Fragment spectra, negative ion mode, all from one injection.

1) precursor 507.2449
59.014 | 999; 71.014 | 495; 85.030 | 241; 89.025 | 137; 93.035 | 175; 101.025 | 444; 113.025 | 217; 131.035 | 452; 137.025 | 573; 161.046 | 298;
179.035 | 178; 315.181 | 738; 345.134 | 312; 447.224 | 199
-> Likely formula C21H36O10 ([M+CH3COO]-, ion C23H39O12-). Likely class: Prenol lipids. Estimated probability 0.88. CE 27.5.
Assigned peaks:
- m/z 59.014 C2H3O2-
- m/z 71.014 C3H3O2-
- m/z 85.030 C4H5O2-
- m/z 89.025 C3H5O3-
- m/z 93.035 C6H5O-
- m/z 101.025 C4H5O3-
- m/z 113.025 C5H5O3-
- m/z 131.035 C5H7O4-
- m/z 137.025 C7H5O3-
- m/z 161.046 C6H9O5-
- m/z 179.035 C9H7O4-
- m/z 315.181 C16H27O6-
- m/z 447.224 C21H35O10-

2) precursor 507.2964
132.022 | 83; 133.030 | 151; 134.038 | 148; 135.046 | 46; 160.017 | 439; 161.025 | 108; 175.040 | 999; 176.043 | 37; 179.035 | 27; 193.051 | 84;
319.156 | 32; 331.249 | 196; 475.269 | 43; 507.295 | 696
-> Likely formula C28H44O8 ([M-H]-, ion C28H43O8-). Estimated probability 1.00. CE 27.5.
Assigned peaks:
- m/z 133.030 C8H5O2-
- m/z 134.038 C8H6O2-•
- m/z 135.046 C8H7O2-
- m/z 161.025 C9H5O3-
- m/z 175.040 C10H7O3-
- m/z 193.051 C10H9O4-
- m/z 331.249 C18H35O5-
- m/z 475.269 C27H39O7-
- m/z 507.295 precursor

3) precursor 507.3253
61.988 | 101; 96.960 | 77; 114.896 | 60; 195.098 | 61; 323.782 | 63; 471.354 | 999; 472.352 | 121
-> No annotation. CE 27.5.

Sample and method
Study organism: Callistemon rigidus
Instrument: Q Exactive
Data set: Reference metabolome of Callistemon rigidus, several tissues, redundant spectra removed
